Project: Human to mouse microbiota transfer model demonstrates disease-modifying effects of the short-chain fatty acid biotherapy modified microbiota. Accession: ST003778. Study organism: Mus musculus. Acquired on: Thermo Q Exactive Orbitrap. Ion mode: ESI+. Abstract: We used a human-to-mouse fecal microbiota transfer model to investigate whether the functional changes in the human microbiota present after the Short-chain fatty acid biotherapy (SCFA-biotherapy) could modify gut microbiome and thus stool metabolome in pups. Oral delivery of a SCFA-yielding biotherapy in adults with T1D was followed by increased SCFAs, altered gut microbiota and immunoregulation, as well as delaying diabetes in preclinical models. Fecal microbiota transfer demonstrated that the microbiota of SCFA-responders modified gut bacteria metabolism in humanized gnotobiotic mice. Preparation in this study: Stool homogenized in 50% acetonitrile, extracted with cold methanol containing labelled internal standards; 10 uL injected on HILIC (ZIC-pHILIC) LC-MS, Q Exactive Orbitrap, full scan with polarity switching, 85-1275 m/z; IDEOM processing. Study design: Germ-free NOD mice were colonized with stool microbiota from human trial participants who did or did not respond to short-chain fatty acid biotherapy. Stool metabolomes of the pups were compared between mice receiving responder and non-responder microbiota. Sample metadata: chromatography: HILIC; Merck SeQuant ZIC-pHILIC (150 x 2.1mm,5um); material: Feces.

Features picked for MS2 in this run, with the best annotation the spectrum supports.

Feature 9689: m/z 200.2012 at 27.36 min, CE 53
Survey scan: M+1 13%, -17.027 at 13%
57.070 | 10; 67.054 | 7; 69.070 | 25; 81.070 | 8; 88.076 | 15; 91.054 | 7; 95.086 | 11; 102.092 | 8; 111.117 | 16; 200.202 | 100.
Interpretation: Peaks explained: 111.117 C8H15+, 102.092 C5H12NO+, 95.086 C7H11+, 88.076 C4H10NO+, 69.070 C5H9+, 57.070 C4H9+. C12H26NO+; most likely C12H25NO as [M+H]+. No structure assigned.
Candidates for C12H25NO [M+H]+, with the chance of each: Dodecanamide, CCCCCCCCCCCC(N)=O: 14% | something else: 86%

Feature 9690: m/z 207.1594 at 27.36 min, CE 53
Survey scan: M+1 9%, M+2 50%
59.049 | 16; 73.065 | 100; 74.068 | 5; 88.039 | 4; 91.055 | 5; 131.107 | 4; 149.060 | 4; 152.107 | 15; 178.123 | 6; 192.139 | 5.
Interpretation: Fragments: 131.107 C7H15O2+, 91.055 C7H7+, 73.065 C4H9O+, 59.049 C3H7O+. C10H23O4+; most likely C10H22O4 as [M+H]+. No structure assigned.
Candidates for C10H22O4 [M+H]+, with the chance of each: COCC(C)OCC(C)OCC(C)O: 24% | 2-[2-(2-methoxypropoxy)propoxy]propan-1-ol, COC(C)COC(C)COC(C)CO: 4% | something else: 72%

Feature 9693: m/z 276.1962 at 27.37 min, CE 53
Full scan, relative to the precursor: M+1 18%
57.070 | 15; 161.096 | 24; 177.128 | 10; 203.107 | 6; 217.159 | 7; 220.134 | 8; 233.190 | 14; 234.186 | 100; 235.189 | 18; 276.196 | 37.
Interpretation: Assigned ions: 234.186 C15H24NO+, 161.096 C11H13O+, 57.070 C4H9+. C17H26NO2+; most likely C17H25NO2 as [M+H]+. No structure assigned.

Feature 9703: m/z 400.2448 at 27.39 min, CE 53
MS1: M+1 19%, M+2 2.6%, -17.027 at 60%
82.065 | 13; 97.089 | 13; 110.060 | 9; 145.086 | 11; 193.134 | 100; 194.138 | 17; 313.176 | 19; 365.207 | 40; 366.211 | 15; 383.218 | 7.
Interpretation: Main product ions: 365.207 C19H29N2O5+, 313.176 C15H25N2O5+, 193.134 C11H17N2O+, 82.065 C5H8N+. C19H34N3O6+; most likely C19H30N2O6 as [M+NH4]+. No structure assigned.

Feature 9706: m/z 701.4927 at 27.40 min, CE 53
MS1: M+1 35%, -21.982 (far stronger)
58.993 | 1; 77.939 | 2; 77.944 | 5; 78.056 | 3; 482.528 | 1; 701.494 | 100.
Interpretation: No confident match or formula.

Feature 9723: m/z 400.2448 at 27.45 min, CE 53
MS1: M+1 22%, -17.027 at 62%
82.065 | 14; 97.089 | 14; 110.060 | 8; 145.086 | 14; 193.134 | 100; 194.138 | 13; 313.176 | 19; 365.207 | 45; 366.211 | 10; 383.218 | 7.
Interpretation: Peaks explained: 365.207 C19H29N2O5+, 313.176 C15H25N2O5+, 193.134 C11H17N2O+, 145.086 C7H13O3+, 110.060 C6H8NO+, 82.065 C5H8N+. C19H34N3O6+; most likely C19H30N2O6 as [M+NH4]+. No structure assigned.

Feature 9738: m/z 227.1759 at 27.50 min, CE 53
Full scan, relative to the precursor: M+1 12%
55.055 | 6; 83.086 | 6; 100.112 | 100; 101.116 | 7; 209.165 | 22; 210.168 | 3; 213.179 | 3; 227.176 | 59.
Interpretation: Fragment formulas: 209.165 C12H21N2O+, 100.112 C6H14N+. Composition C12H23N2O2+; not identified further.

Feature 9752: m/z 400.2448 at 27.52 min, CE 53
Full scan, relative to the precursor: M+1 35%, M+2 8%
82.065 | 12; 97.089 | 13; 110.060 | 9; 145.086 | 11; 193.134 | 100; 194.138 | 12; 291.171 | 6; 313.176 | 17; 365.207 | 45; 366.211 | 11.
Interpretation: Main product ions: 365.207 C19H29N2O5+, 193.134 C11H17N2O+. C19H34N3O6+; most likely C19H30N2O6 as [M+NH4]+. No structure assigned.
